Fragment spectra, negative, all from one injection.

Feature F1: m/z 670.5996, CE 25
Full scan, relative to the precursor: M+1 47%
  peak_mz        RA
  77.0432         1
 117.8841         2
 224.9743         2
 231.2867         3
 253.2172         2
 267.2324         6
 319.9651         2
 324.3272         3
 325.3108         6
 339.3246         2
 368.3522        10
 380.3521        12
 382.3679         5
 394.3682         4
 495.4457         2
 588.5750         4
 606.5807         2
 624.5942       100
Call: Ion formula C40H80NO6-; adduct and structure open. Class: Sphingolipids. Estimated probability 1.00. Retention 12.2 min.
Peak assignments: 624.5942 C39H78NO4-; 394.3682 C25H48NO2-; 382.3679 C24H48NO2-; 380.3521 C24H46NO2-; 368.3522 C23H46NO2-; 325.3108 C21H41O2-; 267.2324 C17H31O2-

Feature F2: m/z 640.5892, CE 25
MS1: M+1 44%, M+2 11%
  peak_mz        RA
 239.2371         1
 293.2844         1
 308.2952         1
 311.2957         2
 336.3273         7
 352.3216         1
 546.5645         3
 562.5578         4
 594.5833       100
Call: Ion formula C39H78NO5-; adduct and structure open. Class: Sphingolipids. Estimated probability 1.00. Retention 12.6 min.
Peak assignments: 594.5833 C38H76NO3-; 336.3273 C22H42NO-

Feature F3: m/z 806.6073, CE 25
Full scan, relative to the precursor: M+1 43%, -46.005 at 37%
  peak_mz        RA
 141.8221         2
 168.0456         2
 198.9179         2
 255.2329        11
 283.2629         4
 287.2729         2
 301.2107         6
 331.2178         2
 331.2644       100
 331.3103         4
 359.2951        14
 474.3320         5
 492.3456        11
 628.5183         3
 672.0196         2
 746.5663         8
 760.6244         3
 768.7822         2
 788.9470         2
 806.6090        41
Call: Ion formula C47H85NO7P-; adduct and structure open. Class: Glycerophospholipids. Estimated probability 0.95. Retention 12.5 min.
Peak assignments: 806.6090 precursor; 492.3456 C25H51NO6P-; 359.2951 C24H39O2-; 331.2644 C22H35O2-; 255.2329 C16H31O2-

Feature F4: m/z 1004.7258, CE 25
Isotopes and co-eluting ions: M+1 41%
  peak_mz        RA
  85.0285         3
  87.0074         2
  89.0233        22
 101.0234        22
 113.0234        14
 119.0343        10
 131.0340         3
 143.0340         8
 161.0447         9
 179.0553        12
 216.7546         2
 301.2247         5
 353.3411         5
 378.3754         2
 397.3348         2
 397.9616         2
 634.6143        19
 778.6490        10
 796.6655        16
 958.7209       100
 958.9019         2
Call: Ion formula C54H102NO15-; adduct and structure open. Class: Sphingolipids. Estimated probability 0.98. Retention 12.4 min.
Peak assignments: 958.7209 C53H100NO13-; 796.6655 C47H90NO8-; 778.6490 C51H86O5-•; 634.6143 C41H80NO3-; 353.3411 C23H45O2-; 179.0553 C6H11O6-; 161.0447 C6H9O5-; 143.0340 C6H7O4-; 119.0343 C4H7O4-; 113.0234 C5H5O3-; 101.0234 C4H5O3-

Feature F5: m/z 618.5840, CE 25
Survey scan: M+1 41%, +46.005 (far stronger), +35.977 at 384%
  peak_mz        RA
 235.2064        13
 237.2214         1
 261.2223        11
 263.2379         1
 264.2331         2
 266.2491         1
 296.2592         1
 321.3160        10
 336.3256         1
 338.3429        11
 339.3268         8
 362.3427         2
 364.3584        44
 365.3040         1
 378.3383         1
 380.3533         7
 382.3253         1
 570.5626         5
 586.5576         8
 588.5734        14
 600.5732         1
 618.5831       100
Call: Ion formula C40H76NO3-; adduct and structure open. Estimated probability 1.00. Retention 12.4 min.
Peak assignments: 618.5831 precursor; 588.5734 C39H74NO2-; 586.5576 C39H72NO2-; 570.5626 C39H72NO-; 380.3533 C24H46NO2-; 364.3584 C24H46NO-; 362.3427 C24H44NO-; 339.3268 C22H43O2-; 338.3429 C22H44NO-; 321.3160 C22H41O-; 264.2331 C17H30NO-; 261.2223 C18H29O-; 235.2064 C16H27O-

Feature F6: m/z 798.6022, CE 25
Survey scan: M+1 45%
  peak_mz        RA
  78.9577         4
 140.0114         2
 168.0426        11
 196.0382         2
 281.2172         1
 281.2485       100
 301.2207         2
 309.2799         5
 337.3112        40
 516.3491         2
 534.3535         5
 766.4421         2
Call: Fragments are those of a phosphatidylethanolamine. Mass fits PE 18:1_22:1, C45H86NO8P, as [M-H]-. Retention 12.3 min.
Peak assignments: 337.3112 C22H41O2-; 309.2799 C20H37O2-; 281.2485 C18H33O2-; 168.0426 C4H11NO4P-

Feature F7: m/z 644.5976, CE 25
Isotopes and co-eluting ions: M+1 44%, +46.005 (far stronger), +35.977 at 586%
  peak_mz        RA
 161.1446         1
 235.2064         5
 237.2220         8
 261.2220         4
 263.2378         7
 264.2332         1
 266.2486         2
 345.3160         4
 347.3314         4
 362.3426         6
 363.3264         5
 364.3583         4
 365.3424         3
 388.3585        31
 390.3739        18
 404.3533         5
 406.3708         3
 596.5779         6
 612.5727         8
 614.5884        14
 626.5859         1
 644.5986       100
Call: Ion formula C42H78NO3-; adduct and structure open. Estimated probability 1.00. Retention 12.3 min.
Peak assignments: 644.5986 precursor; 614.5884 C41H76NO2-; 612.5727 C41H74NO2-; 596.5779 C41H74NO-; 404.3533 C26H46NO2-; 390.3739 C26H48NO-; 388.3585 C26H46NO-; 365.3424 C24H45O2-; 364.3583 C24H46NO-; 363.3264 C24H43O2-; 362.3426 C24H44NO-; 347.3314 C24H43O-; 345.3160 C24H41O-; 266.2486 C17H32NO-; 263.2378 C18H31O-; 261.2220 C18H29O-; 237.2220 C16H29O-; 235.2064 C16H27O-

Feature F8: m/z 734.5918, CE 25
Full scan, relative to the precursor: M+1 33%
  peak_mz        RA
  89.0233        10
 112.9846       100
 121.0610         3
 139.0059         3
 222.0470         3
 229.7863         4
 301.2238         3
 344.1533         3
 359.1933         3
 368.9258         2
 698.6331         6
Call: Ion formula C42H81NNaO7-; adduct and structure open. This ion alone may not settle the call. Estimated probability 0.91. Retention 12.6 min.
Peak assignments: 112.9846 C2H2NaO4-; 89.0233 C3H5O3-

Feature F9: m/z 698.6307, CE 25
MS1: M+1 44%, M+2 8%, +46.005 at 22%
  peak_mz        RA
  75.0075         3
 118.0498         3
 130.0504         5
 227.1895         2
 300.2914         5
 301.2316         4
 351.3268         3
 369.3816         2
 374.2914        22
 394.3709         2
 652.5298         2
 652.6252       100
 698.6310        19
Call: Ion formula C42H84NO6-; adduct and structure open. Class: Sphingolipids. Estimated probability 0.98. Retention 12.6 min.
Peak assignments: 698.6310 precursor; 652.6252 C41H82NO4-; 374.2914 C20H40NO5-; 300.2914 C18H38NO2-; 130.0504 C5H8NO3-

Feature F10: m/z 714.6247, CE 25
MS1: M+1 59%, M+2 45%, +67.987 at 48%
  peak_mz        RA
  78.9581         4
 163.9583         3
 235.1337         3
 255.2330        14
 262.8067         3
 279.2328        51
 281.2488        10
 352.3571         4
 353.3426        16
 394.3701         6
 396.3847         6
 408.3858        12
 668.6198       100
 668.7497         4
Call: Ion formula C42H84NO7-; adduct and structure open. Class: Sphingolipids. Estimated probability 0.98. Retention 12.6 min.
Peak assignments: 668.6198 C41H82NO5-; 396.3847 C25H50NO2-; 353.3426 C23H45O2-; 281.2488 C18H33O2-; 279.2328 C18H31O2-; 255.2330 C16H31O2-

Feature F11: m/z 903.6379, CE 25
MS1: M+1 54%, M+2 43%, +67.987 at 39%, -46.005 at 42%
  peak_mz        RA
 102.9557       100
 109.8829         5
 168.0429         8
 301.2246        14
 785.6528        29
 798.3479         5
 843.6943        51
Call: Not annotated. Retention 12.6 min.

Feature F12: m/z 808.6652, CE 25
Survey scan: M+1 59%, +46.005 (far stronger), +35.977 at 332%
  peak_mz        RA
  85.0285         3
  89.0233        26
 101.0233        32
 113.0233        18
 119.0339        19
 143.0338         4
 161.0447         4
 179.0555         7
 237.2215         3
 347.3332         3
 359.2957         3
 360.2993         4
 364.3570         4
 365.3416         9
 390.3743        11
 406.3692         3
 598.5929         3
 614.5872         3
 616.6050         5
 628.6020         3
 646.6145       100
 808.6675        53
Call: Lipid HexCer 42:2;O2 (C48H91NO8, [M-H]-); chains and positions are not fixed. Estimated probability 0.92. Retention 12.3 min.
Peak assignments: 808.6675 precursor; 646.6145 C42H80NO3-; 616.6050 C41H78NO2-; 390.3743 C26H48NO-; 365.3416 C24H45O2-; 179.0555 C6H11O6-; 161.0447 C6H9O5-; 119.0339 C4H7O4-; 113.0233 C5H5O3-

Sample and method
Species: Mus musculus
Acquired on: Thermo Q Exactive Plus Orbitrap
Time: 3 h NAC
Genotype: wild type
Material: liver
Method: negative mode, reversed phase C18
Treatment: 24 h fasting then N-acetylcysteine
This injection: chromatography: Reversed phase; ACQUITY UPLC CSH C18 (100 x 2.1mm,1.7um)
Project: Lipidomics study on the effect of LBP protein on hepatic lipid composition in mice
